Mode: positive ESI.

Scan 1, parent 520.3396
strong (>30%): 184.073 [C5H15NO4P+]
medium (5-30%): 104.107 [C5H14NO+] 125.000 [C2H6O4P+] 185.077 520.339 [precursor]
weak (<5%): 86.097 258.110 337.274 [C21H37O3+] 502.328 [C26H49NO6P+ loss of H2O]
Annotation?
lysophosphatidylcholine; LPC 18:2; C26H50NO7P; [M+H]+. Observed at 409 s.

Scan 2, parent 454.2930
strong (>30%): 313.274 [C19H37O3+]
medium (5-30%): 155.013 282.282 314.281
weak (<5%): 97.103
Annotation?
lysophosphatidylethanolamine; LPE 16:0; C21H44NO7P; [M+H]+. Observed at 419 s.

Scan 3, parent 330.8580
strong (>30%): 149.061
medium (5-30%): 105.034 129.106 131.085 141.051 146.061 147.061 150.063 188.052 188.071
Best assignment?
Not annotated. Observed at 60 s.

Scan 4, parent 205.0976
strong (>30%): 118.065 [C8H8N+ from *c1c[nH]c2ccccc12] 132.081 [C9H10N+ from *Cc1c[nH]c2ccccc12] 143.073 [C10H9N+•] 144.081 [C10H10N+ loss of CH3NO2] 146.060 [C9H8NO+ loss of C2H5NO]
medium (5-30%): 91.055 [C7H7+] 115.054 [C9H7+ loss of C2H6N2O2] 117.059 119.069 130.066 [C9H8N+ indolylmethyl (quinolinium)] 142.065 [C10H8N+ loss of CH5NO2] 147.064 155.061 159.092 [C10H11N2+ tryptophan immonium] 170.060 [C11H8NO+ loss of H2O + NH3] 188.071 [C11H10NO2+ loss of NH3]
weak (<5%): 116.058 131.071 145.084 160.076
Best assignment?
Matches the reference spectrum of Tryptophan. Formula C11H12N2O2, ion [M+H]+, structure NC(Cc1c[nH]c2ccccc12)C(=O)O. Class: Organoheterocyclic compounds > Indoles and derivatives. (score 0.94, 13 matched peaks). Observed at 53 s.

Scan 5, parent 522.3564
strong (>30%): 184.074 [C5H15NO4P+]
medium (5-30%): 104.107 [C5H14NO+] 125.000 [C2H6O4P+] 337.275 [C21H37O3+] 504.343 [C26H51NO6P+ loss of H2O] 522.354 [precursor]
weak (<5%): 86.097 [C5H12N+] 185.074 258.105 339.290
What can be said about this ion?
LPC 18:1, C26H52NO7P, [M+H]+; lysophosphatidylcholine by its class-specific fragments. Observed at 432 s.

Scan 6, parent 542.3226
strong (>30%): 483.248 [C23H41NaO7P+ loss of C3H9N] 484.251
medium (5-30%): 86.096 [C5H12N+] 104.107 [C5H14NO+] 146.983 [C2H5NaO4P+] 184.072 337.273 485.257 542.321 [precursor]
weak (<5%): 337.198 338.273 439.221 [C21H37NaO6P+]
What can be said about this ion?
C26H50NNaO7P+; most likely C26H50NO7P as [M+Na]+. No structure assigned. Class: Glycerophospholipids. Observed at 411 s.

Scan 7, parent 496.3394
strong (>30%): 184.074 [C5H15NO4P+]
medium (5-30%): 104.108 [C5H14NO+] 125.000 [C2H6O4P+] 313.275 [C19H37O3+] 496.337 [precursor]
weak (<5%): 86.098 185.077 258.110 478.325
What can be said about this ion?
Fragments are those of a lysophosphatidylcholine. Mass fits LPC 16:0, C24H50NO7P, as [M+H]+. Observed at 422 s.

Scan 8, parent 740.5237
strong (>30%): 599.504 [C39H67O4+] 600.507
medium (5-30%): 124.081 263.238 [C18H31O+] 306.280 [C20H36NO+] 337.273 [C21H37O3+] 601.509
weak (<5%): 95.086 109.101 117.092 123.116 133.102 146.094 163.148 168.107 175.136 245.228 264.237 307.279 563.378 621.418
What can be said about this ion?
PE 36:4, C41H74NO8P, [M+H]+; phosphatidylethanolamine by its class-specific fragments. Observed at 648 s.

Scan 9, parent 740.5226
strong (>30%): 599.504 [C39H67O4+] 600.507
medium (5-30%): 263.239 306.280 [C20H36NO+] 337.274 [C21H37O3+] 601.511
weak (<5%): 81.073 109.103 123.116 264.240 307.283
Best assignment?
[M+H]+ of PE 36:4, C41H74NO8P (rule-based lipid annotation). Observed at 788 s.

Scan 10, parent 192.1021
strong (>30%): 134.061 [C8H8NO+ loss of C3H6O] 150.092 [C9H12NO+ loss of C2H2O] 192.102 [precursor]
medium (5-30%): 106.067 107.074 [C7H9N+•] 108.080 [C7H10N+ loss of C4H4O2] 149.083 [C9H11NO+•] 174.090 181.075
weak (<5%): 107.049 [C7H7O+ loss of C4H7NO] 120.082 122.060 132.081 [C9H10N+ loss of C2H4O2] 135.045 [C8H7O2+ loss of C3H7N] 148.078 151.092
What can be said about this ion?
The ion is C11H14NO2+. Class: Pyridines and derivatives. Observed at 165 s.

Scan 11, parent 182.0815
strong (>30%): 91.055 [C7H7+ benzyl/tropylium] 95.050 [C6H7O+ from *c1ccc(O)cc1] 119.049 [C8H7O+ loss of CH5NO2] 123.044 [C7H7O2+ loss of C2H5NO] 136.076 [C8H10NO+ tyrosine immonium]
medium (5-30%): 92.058 105.045 107.049 [C7H7O+ hydroxybenzyl] 118.065 [C8H8N+ loss of CH2O2 + H2O] 120.054 137.079 147.044 [C9H7O2+ loss of H2O + NH3]
weak (<5%): 77.040 96.053 103.055 [C8H7+ loss of CH5NO3] 109.065 [C7H9O+ from *Cc1ccc(O)cc1] 117.059 121.063 124.047 165.054 [C9H9O3+ loss of NH3]
Which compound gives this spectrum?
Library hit: Tyrosine; C9H11NO3; [M+H]+; NC(Cc1ccc(O)cc1)C(=O)O. Belongs to Organic acids and derivatives / Carboxylic acids and derivatives. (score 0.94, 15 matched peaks). Observed at 20 s.

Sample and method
Source given for the study: food metagenome
MS platform: maXis
Preparation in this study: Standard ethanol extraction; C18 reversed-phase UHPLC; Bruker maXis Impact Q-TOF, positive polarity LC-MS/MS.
Run details: extract: ethanol; method: C18 RP-UHPLC, positive mode, maXis Impact; treatment: cooked; material: mushroom
Study: GFOP - Food - Plate12 fruit vegetable
Accession: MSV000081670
